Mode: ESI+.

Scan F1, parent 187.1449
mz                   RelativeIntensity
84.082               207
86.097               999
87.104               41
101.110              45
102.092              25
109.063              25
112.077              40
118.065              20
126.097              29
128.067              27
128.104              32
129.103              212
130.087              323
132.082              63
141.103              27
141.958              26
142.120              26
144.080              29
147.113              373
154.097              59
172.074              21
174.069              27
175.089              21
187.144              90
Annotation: The ion is C9H19N2O2+. (p = 0.97). Observed at 39 s.
Assigned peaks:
- m/z 187.144 C9H19N2O2+ (precursor)
- m/z 147.113 C6H15N2O2+
- m/z 130.087 C6H12NO2+
- m/z 129.103 C6H13N2O+
- m/z 86.097 C5H12N+
- m/z 84.082 C5H10N+

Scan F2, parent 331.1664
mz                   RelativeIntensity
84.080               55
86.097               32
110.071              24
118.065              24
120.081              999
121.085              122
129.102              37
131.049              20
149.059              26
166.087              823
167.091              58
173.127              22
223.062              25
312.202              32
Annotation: The ion is C18H23N2O4+. (p = 1.00). Observed at 40 s.
Assigned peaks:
- m/z 166.087 C9H12NO2+
- m/z 120.081 C8H10N+
- m/z 84.080 C5H10N+

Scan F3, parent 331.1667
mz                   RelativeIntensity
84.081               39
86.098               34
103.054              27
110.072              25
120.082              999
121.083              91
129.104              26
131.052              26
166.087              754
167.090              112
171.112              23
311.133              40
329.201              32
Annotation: The ion is C18H23N2O4+. (p = 1.00). Observed at 41 s.
Assigned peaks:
- m/z 166.087 C9H12NO2+
- m/z 120.082 C8H10N+

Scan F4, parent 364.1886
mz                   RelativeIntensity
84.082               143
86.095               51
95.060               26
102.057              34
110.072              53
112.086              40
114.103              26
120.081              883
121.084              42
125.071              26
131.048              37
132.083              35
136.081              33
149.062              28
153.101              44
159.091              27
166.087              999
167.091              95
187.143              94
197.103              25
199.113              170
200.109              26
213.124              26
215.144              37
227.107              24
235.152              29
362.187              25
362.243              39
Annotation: Likely formula C18H25N3O5 ([M+H]+, ion C18H26N3O5+). (p = 0.94). Observed at 43 s.
Assigned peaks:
- m/z 199.113 C14H15O+
- m/z 166.087 C9H12NO2+
- m/z 120.081 C8H10N+
- m/z 110.072 C5H8N3+
- m/z 84.082 C5H10N+

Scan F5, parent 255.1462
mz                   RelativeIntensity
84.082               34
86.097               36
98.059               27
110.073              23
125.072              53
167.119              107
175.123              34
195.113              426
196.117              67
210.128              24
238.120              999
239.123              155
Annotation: Ion formula probably C11H19N4O3+. (p = 0.58). Observed at 59 s.
Assigned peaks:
- m/z 238.120 C11H16N3O3+
- m/z 195.113 C10H15N2O2+
- m/z 167.119 C9H15N2O+
- m/z 125.072 C6H9N2O+

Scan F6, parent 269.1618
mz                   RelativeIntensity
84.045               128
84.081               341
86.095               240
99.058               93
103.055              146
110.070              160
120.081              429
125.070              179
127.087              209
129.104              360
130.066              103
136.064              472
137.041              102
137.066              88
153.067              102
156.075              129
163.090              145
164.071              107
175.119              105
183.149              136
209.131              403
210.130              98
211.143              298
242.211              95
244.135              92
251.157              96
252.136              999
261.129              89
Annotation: Ion formula probably C12H21N4O3+. (p = 0.50). Observed at 60 s.
Assigned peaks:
- m/z 252.136 C12H18N3O3+
- m/z 211.143 C11H19N2O2+
- m/z 183.149 C10H19N2O+
- m/z 175.119 C6H15N4O2+
- m/z 164.071 C9H10NO2+
- m/z 136.064 C7H8N2O+•
- m/z 130.066 C9H8N+
- m/z 127.087 C6H11N2O+
- m/z 125.070 C6H9N2O+
- m/z 120.081 C8H10N+
- m/z 103.055 C8H7+
- m/z 84.081 C5H10N+
- m/z 84.045 C4H6NO+

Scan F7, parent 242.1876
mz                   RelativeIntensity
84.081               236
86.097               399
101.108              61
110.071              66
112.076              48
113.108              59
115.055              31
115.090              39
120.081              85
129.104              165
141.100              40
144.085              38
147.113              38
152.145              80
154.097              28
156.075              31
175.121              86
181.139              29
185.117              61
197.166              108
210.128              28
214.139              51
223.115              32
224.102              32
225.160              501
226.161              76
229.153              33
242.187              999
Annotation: Likely formula C12H23N3O2 ([M+H]+, ion C12H24N3O2+). (p = 0.84). Observed at 63 s.
Assigned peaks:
- m/z 242.187 C12H24N3O2+ (precursor)
- m/z 225.160 C12H21N2O2+
- m/z 197.166 C11H21N2O+
- m/z 154.097 C7H12N3O+
- m/z 147.113 C6H15N2O2+
- m/z 120.081 C8H10N+
- m/z 115.055 C9H7+
- m/z 113.108 C6H13N2+
- m/z 112.076 C6H10NO+
- m/z 110.071 C5H8N3+
- m/z 101.108 C5H13N2+
- m/z 86.097 C5H12N+
- m/z 84.081 C5H10N+
Chance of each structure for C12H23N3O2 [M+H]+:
- 3-(4-aminobutyl)-6-(2-methylpropyl)piperazine-2,5-dione, CC(C)CC1NC(=O)C(CCCCN)NC1=O (0.11)
- 3-(4-aminobutyl)-6-[(2S)-butan-2-yl]piperazine-2,5-dione, CCC(C)C1NC(=O)C(CCCCN)NC1=O (in silico) (0.03)
- something else (0.86)

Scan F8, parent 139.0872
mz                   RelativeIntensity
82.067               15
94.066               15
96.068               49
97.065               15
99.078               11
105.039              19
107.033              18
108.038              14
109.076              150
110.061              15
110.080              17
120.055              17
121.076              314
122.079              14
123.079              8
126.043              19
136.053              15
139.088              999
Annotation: The ion is C7H11N2O+. (p = 0.97). Observed at 63 s.
Assigned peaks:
- m/z 139.088 C7H11N2O+ (precursor)
- m/z 121.076 C7H9N2+
- m/z 110.061 C6H8NO+
- m/z 109.076 C6H9N2+
- m/z 97.065 C6H9O+
- m/z 94.066 C6H8N+

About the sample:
Organism or sample type: Eggerthella lenta
Instrument: maXis
Preparation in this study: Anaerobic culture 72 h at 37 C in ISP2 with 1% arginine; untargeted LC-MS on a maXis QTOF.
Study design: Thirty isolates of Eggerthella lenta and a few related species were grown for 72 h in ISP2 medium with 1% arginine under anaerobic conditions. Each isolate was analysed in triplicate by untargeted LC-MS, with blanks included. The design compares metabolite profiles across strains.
Medium: ISP2 with 1% arginine
Strain: Valencia
Time: 72 h
Setting: anaerobic, 37 C
Method: maXis
Data set: UCSF E lenta cultures of 30 isolates
Tags: culture
Repository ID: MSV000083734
